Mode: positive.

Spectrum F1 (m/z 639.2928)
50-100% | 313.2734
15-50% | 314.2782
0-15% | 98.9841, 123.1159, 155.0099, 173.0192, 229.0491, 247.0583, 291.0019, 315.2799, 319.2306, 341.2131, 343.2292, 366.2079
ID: Not annotated. Retention 7.6 min.

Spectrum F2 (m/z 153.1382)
50-100% | 153.1386 [precursor]
0-15% | 96.0811 [C6H10N+ (C3H7N lost)], 111.0912 [C6H11N2+ (C3H6 lost)], 125.1064
ID: Ion formula C9H17N2+; adduct and structure open. Class: Azepanes. Confidence 0.99. Retention 9.8 min.

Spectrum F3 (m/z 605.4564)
50-100% | 605.4570 [precursor]
15-50% | 131.0856 [C10H11+]
0-15% | 105.0700 [C8H9+], 121.1012 [C9H13+], 129.0691 [C10H9+], 143.0865 [C11H11+], 145.1004 [C11H13+], 161.1315, 171.1165 [C13H15+], 175.1478 [C13H19+], 201.1631 [C15H21+], 303.2314 [C20H31O2+], 477.3700, 569.4362 [C40H57O2+ (2 H2O lost)]
ID: Ion formula C40H61O4+; adduct and structure open. Confidence 0.97. Retention 7.1 min.

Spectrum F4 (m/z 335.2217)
50-100% | 91.0550 [C7H7+], 93.0706 [C7H9+], 105.0703 [C8H9+], 107.0485 [C7H7O+], 117.0700 [C9H9+], 119.0858 [C9H11+], 121.0645 [C8H9O+], 129.0695 [C10H9+], 131.0857 [C10H11+], 133.1013 [C10H13+], 135.0806 [C9H11O+], 143.0850 [C11H11+ (C9H20O4 lost)], 145.1024, 163.0748 [C10H11O2+ (C10H20O2 lost)]
ID: C20H31O4+; most likely C20H30O4 as [M+H]+. No structure assigned. Confidence 0.75. Retention 6.3 min.
Structure candidates for C20H30O4 [M+H]+, most likely first: Prostaglandin J2, CCCCCC(O)C=CC1C(=O)C=CC1CC=CCCCC(=O)O, p=0.22 | not listed, p=0.78

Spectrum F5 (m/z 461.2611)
50-100% | 86.0970 [C5H12N+], 199.1805 [C11H23N2O+], 217.0817 [C8H13N2O5+]
15-50% | 106.0499 [C3H8NO3+], 227.1750 [C12H23N2O2+]
0-15% | 102.0552 [C4H8NO2+], 171.0760 [C7H11N2O3+], 199.0710 [C8H11N2O4+], 200.1838, 215.1384 [C10H19N2O3+], 218.0850, 235.0919 [C8H15N2O6+], 243.1339 [C11H19N2O4+], 356.2173 [C17H30N3O5+ (C3H7NO3 lost)]
ID: C20H37N4O8+; most likely C20H36N4O8 as [M+H]+. No structure assigned. Class: Polypeptides. Confidence 1.00. Retention 3.2 min.

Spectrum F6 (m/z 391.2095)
50-100% | 329.2090 [C19H30NaO3+ (CH2O3 lost)], 389.2289, 391.2102 [precursor]
15-50% | 330.2134, 355.1898, 373.1979 [C20H30NaO5+ (H2O lost)], 389.1937
0-15% | 105.0704 [C8H9+], 107.0848 [C8H11+], 129.0695 [C10H9+], 131.0842, 155.0871, 177.0897 [C9H14NaO2+], 191.0673 [C9H12NaO3+]
ID: C20H32NaO6+; most likely C20H32O6 as [M+Na]+. No structure assigned. Confidence 0.96. Retention 5.8 min.

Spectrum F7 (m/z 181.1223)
50-100% | 91.0548 [C7H7+ (C4H10O2 lost)], 93.0702 [C7H9+ (C4H8O2 lost)], 105.0705 [C8H9+ (C3H8O2 lost)], 107.0858 [C8H11+ (C3H6O2 lost)], 121.1011 [C9H13+ (C2H4O2 lost)], 135.1161 [C10H15+ (CH2O2 lost)]
15-50% | 79.0550 [C6H7+ (C5H10O2 lost)], 95.0856 [C7H11+ (C4H6O2 lost)], 119.0852 [C9H11+ (C2H6O2 lost)], 121.0649 [C8H9O+ (C3H8O lost)], 130.0770 [C10H10+•], 145.1006 [C11H13+ (2 H2O lost)], 163.1117 [C11H15O+ (H2O lost)], 181.1215 [precursor]
ID: C11H17O2+; most likely C11H16O2 as [M+H]+. No structure assigned. Confidence 0.98. Retention 5.6 min.
Structure candidates for C11H16O2 [M+H]+, most likely first: Dihydroactinidiolide, CC1(C)CCCC2(C)OC(=O)C=C12, p=0.14 | not listed, p=0.86

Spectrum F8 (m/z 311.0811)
50-100% | 156.0766 [C6H10N3O2+ (C6H5NO2S lost)]
15-50% | 92.0494 [C6H6N+], 108.0451 [C6H6NO+], 156.0109 [C6H6NO2S+ (C6H9N3O2 lost)], 218.0226 [C6H8N3O4S+ (C6H7N lost)], 245.1000
0-15% | 109.0497, 121.0645, 153.0721, 154.0603, 157.0787, 166.0763, 173.0555 [C6H9N2O4+ (C6H6N2S lost)], 311.0789 [precursor]
ID: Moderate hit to Sulfadimethoxine, COc1cc(NS(=O)(=O)c2ccc(N)cc2)nc(OC)n1; C12H14N4O4S as [M+H]+. The formula is firmer than the structure. The spectrum does not separate it from Sulfadoxine (COc1ncnc(NS(=O)(=O)c2ccc(N)cc2)c1OC). Retention 4.8 min.

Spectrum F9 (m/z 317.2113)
50-100% | 91.0549 [C7H7+], 105.0701 [C8H9+], 117.0697 [C9H9+], 119.0854 [C9H11+ (C11H18O3 lost)], 129.0696 [C10H9+ (C10H20O3 lost)], 131.0856 [C10H11+ (C10H18O3 lost)], 133.1014 [C10H13+ (C10H16O3 lost)], 143.0853 [C11H11+ (C9H18O3 lost)], 145.1006 [C11H13+ (C9H16O3 lost)], 157.1011 [C12H13+ (C8H16O3 lost)], 169.1011 [C13H13+ (C7H16O3 lost)], 191.1431 [C13H19O+ (C7H10O2 lost)], 251.1639 [C15H23O3+ (C5H6 lost)]
15-50% | 151.1112 [C10H15O+ (C10H14O2 lost)]
ID: Ion formula C20H29O3+; adduct and structure open. Confidence 1.00. Retention 6.3 min.

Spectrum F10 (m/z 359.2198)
50-100% | 359.2191 [precursor]
15-50% | 193.0828 [C9H14NaO3+ (C11H18O lost)], 357.2049
0-15% | 107.0880, 117.0699 [C9H9+], 129.0710 [C10H9+], 131.0863 [C10H11+], 143.0857 [C11H11+], 171.1156, 179.0662, 187.1132, 191.0680 [C9H12NaO3+ (C11H20O lost)], 194.0838, 341.2051
ID: Ion formula C20H32NaO4+; adduct and structure open. Confidence 0.92. Retention 6.6 min.

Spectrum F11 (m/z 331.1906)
50-100% | 105.0705 [C8H9+], 107.0490 [C7H7O+], 117.0698 [C9H9+], 119.0859 [C9H11+], 121.0654 [C8H9O+], 129.0694 [C10H9+], 131.0856 [C10H11+], 133.1011 [C10H13+ (C10H14O4 lost)], 143.0849 [C11H11+ (C9H16O4 lost)], 145.1013 [C11H13+ (C9H14O4 lost)], 147.0807 [C10H11O+ (C10H16O3 lost)], 157.1003
15-50% | 93.0710 [C7H9+], 155.0868
ID: Ion formula C20H27O4+; adduct and structure open. Confidence 0.98. Retention 5.4 min.

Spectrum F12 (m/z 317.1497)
50-100% | 148.0757 [C9H10NO+ (C8H11NO3 lost)], 166.0862 [C9H12NO2+ (C8H9NO2 lost)], 194.0810 [C10H12NO3+ (C7H9NO lost)]
15-50% | 134.0600 [C8H8NO+ (C9H13NO3 lost)], 176.0706 [C10H10NO2+ (C7H11NO2 lost)]
0-15% | 106.0657 [C7H8N+], 132.0809 [C9H10N+ (C8H11NO4 lost)], 135.0665, 136.0748, 149.0806, 174.0917 [C11H12NO+ (C6H9NO3 lost)], 195.0849, 229.1346 [C14H17N2O+ (C3H4O3 lost)], 257.1284 [C15H17N2O2+ (C2H4O2 lost)]
ID: C17H21N2O4+; most likely C17H20N2O4 as [M+H]+. No structure assigned. Confidence 0.86. Retention 4.6 min.
Structure candidates for C17H20N2O4 [M+H]+, most likely first: Cc1c(C=O)[nH]c(Cc2[nH]c(C=O)c(C)c2CCC(=O)O)c1C (in silico), p=0.13 | Cc1c(C=O)[nH]c(Cc2[nH]c(C=O)c(CCC(=O)O)c2C)c1C (in silico), p=0.03 | not listed, p=0.84

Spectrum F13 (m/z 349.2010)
50-100% | 81.0705 [C6H9+], 91.0555, 105.0704 [C8H9+], 107.0499 [C7H7O+], 109.0650 [C7H9O+], 117.0694 [C9H9+], 119.0853 [C9H11+], 129.0699 [C10H9+], 131.0854 [C10H11+], 133.0647 [C9H9O+], 133.1018 [C10H13+], 143.0855 [C11H11+], 145.0650 [C10H9O+], 147.0808 [C10H11O+]
ID: C20H29O5+; most likely C20H28O5 as [M+H]+. No structure assigned. Confidence 0.72. Retention 4.9 min.
Structure candidates for C20H28O5 [M+H]+, most likely first: CCC=CCC1C(=O)C=CC1(CCCCC1CCC(=O)O1)OC(C)=O, p=0.07 | not listed, p=0.93

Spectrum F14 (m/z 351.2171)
50-100% | 91.0549 [C7H7+], 105.0707 [C8H9+], 107.0495 [C7H7O+], 121.0646 [C8H9O+], 125.0599, 129.0702 [C10H9+], 133.0647 [C9H9O+], 159.0799 [C11H11O+ (C9H20O4 lost)]
15-50% | 117.0700 [C9H9+], 131.0854 [C10H11+], 133.1005 [C10H13+], 143.0853 [C11H11+], 145.1013 [C11H13+], 155.0856 [C12H11+ (C8H20O5 lost)]
ID: Level 3: related to the [M+H]+ ion of Hydrocortisone, CC12CCC(=O)C=C1CCC1C2C(O)CC2(C)C1CCC2(O)C(=O)CO, with -C (-12.0000 Da). Ion C20H31O5+, neutral C20H30O5. Treat the relationship as a lead only. Retention 5.5 min.

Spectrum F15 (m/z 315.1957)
50-100% | 91.0543 [C7H7+], 105.0702 [C8H9+], 117.0702 [C9H9+ (C11H18O3 lost)], 129.0700 [C10H9+ (C10H18O3 lost)], 131.0857 [C10H11+ (C10H16O3 lost)], 143.0853 [C11H11+ (C9H16O3 lost)], 145.1009 [C11H13+ (C9H14O3 lost)], 155.0859 [C12H11+ (C8H16O3 lost)], 169.1008 [C13H13+ (C7H14O3 lost)]
15-50% | 141.0703 [C11H9+ (C9H18O3 lost)], 157.1008 [C12H13+ (C8H14O3 lost)], 159.0800 [C11H11O+ (C9H16O2 lost)], 171.1170 [C13H15+ (C7H12O3 lost)], 183.1176 [C14H15+ (C6H12O3 lost)]
ID: Ion formula C20H27O3+; adduct and structure open. Confidence 1.00. Retention 5.9 min.

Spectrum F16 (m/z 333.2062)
50-100% | 105.0697 [C8H9+], 117.0699 [C9H9+], 119.0855 [C9H11+], 129.0690, 131.0852 [C10H11+], 133.1010 [C10H13+], 136.0619, 143.0857 [C11H11+ (C9H18O4 lost)], 145.1017 [C11H13+ (C9H16O4 lost)], 155.0853 [C12H11+ (C8H18O4 lost)], 159.1160, 169.1007 [C13H13+ (C7H16O4 lost)], 171.1161 [C13H15+ (C7H14O4 lost)]
15-50% | 157.1003
ID: Ion formula C20H29O4+; adduct and structure open. Confidence 1.00. Retention 5.2 min.

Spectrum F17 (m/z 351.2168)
50-100% | 105.0700 [C8H9+], 121.0650 [C8H9O+], 131.0860 [C10H11+]
15-50% | 79.0548 [C6H7+], 91.0547 [C7H7+], 93.0703 [C7H9+], 107.0499 [C7H7O+], 117.0703 [C9H9+], 129.0692 [C10H9+], 143.0855 [C11H11+], 145.1012 [C11H13+], 147.0803 [C10H11O+], 159.0796, 169.1013 [C13H13+ (C7H18O5 lost)]
ID: Ion formula C20H31O5+; adduct and structure open. Confidence 1.00. Retention 5.4 min.

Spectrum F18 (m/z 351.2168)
50-100% | 91.0550 [C7H7+], 93.0702 [C7H9+], 105.0707 [C8H9+], 107.0490 [C7H7O+], 113.0598 [C6H9O2+], 117.0695 [C9H9+], 119.0853 [C9H11+], 125.0963 [C8H13O+], 129.0698 [C10H9+], 131.0864 [C10H11+], 133.0646 [C9H9O+], 143.0855 [C11H11+], 147.0802 [C10H11O+], 193.0870 [C11H13O3+ (C9H18O2 lost)]
ID: C20H31O5+; most likely C20H30O5 as [M+H]+. No structure assigned. Confidence 0.85. Retention 5.8 min.

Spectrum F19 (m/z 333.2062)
50-100% | 105.0702 [C8H9+], 117.0694 [C9H9+], 131.0848 [C10H11+], 143.0852 [C11H11+ (C9H18O4 lost)], 145.1007 [C11H13+ (C9H16O4 lost)], 157.1012 [C12H13+ (C8H16O4 lost)]
15-50% | 91.0548 [C7H7+], 93.0705 [C7H9+], 121.0644 [C8H9O+], 129.0694 [C10H9+], 133.1014 [C10H13+], 155.0843, 159.1159, 169.1011 [C13H13+ (C7H16O4 lost)]
ID: Ion formula C20H29O4+; adduct and structure open. Confidence 1.00. Retention 5.3 min.

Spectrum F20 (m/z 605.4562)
50-100% | 605.4581 [precursor]
15-50% | 117.0699 [C9H9+], 121.1019 [C9H13+], 129.0697 [C10H9+], 145.1014 [C11H13+], 183.1181 [C14H15+], 303.2311 [C20H31O2+]
0-15% | 119.0838, 131.0851 [C10H11+], 143.0849 [C11H11+], 157.1018 [C12H13+], 161.1335 [C12H17+], 169.1002, 477.3721 [C33H49O2+ (C7H12O2 lost)]
ID: Ion formula C40H61O4+; adduct and structure open. Confidence 1.00. Retention 7.1 min.

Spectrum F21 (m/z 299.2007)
50-100% | 117.0700 [C9H9+ (C11H18O2 lost)], 129.0698 [C10H9+ (C10H18O2 lost)], 131.0853 [C10H11+ (C10H16O2 lost)], 143.0856 [C11H11+ (C9H16O2 lost)], 155.0861 [C12H11+ (C8H16O2 lost)], 157.1006 [C12H13+ (C8H14O2 lost)], 169.1010 [C13H13+ (C7H14O2 lost)]
15-50% | 91.0547 [C7H7+], 105.0700 [C8H9+ (C12H18O2 lost)], 128.0625 [C10H8+•], 145.1015 [C11H13+ (C9H14O2 lost)], 171.1169 [C13H15+ (C7H12O2 lost)], 183.1174 [C14H15+ (C6H12O2 lost)], 299.2004 [precursor]
ID: Ion formula C20H27O2+; adduct and structure open. Confidence 1.00. Retention 5.8 min.

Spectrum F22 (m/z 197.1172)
50-100% | 91.0546 [C7H7+ (C4H10O3 lost)], 105.0703 [C8H9+ (C3H8O3 lost)], 133.1015 [C10H13+ (CH2O2 + H2O lost)]
15-50% | 93.0706 [C7H9+ (C4H8O3 lost)], 107.0856 [C8H11+ (C3H6O3 lost)], 179.1066 [C11H15O2+ (H2O lost)]
0-15% | 95.0494 [C6H7O+ (C5H10O2 lost)], 106.0742, 109.0646 [C7H9O+ (C4H8O2 lost)], 119.0840, 131.0855 [C10H11+ (CH6O3 lost)], 135.1160, 146.0726 [C10H10O+•], 161.0967 [C11H13O+ (2 H2O lost)]
ID: Loliolide, C11H16O3, [M+H]+, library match (level 2). SMILES CC1(C)CC(O)CC2(C)OC(=O)C=C12 Isomers are not excluded. Retention 4.2 min.

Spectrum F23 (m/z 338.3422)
50-100% | 83.0862 [C6H11+], 95.0857 [C7H11+], 97.1016 [C7H13+], 121.1011 [C9H13+], 135.1170 [C10H15+], 149.1324 [C11H17+ (C11H27NO lost)]
15-50% | 93.0703 [C7H9+], 97.0655 [C6H9O+], 100.0759 [C5H10NO+], 107.0853 [C8H11+], 109.1013 [C8H13+], 111.0808 [C7H11O+], 114.0914 [C6H12NO+], 338.3419 [precursor]
ID: Ion formula C22H44NO+; adduct and structure open. Class: Fatty Acyls. Confidence 1.00. Retention 9.7 min.

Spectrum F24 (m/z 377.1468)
50-100% | 243.0870
15-50% | 172.0867 [C10H10N3+], 244.0877, 377.1463 [precursor]
0-15% | 86.0975, 91.0535, 120.0789, 133.1001, 136.0617, 149.0599, 173.0948, 198.0699, 200.0807, 216.0765 [C11H10N3O2+ (C6H11NO4 lost)]
ID: Formula C17H20N4O6, ion [M+H]+. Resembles Riboflavin (Cc1cc2nc3c(=O)[nH]c(=O)nc-3n(CC(O)C(O)C(O)CO)c2cc1C) but not peak for peak; possibly an isomer. Retention 3.7 min.

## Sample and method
Species: Gracilaria
Acquired on: maXis
Preparation in this study: 50% methanol/water extracts of dried seaweed; LC-MS/MS on a Bruker maXis qTOF.
Study design: Untargeted LC-MS/MS profiling of extracts from different seaweed species collected in Hawaii. The design compares species; there are no interventions.
Material: seaweed thallus
Extract: 50% methanol/water
Data set: Macroalgae samples from Kona, HI
MassIVE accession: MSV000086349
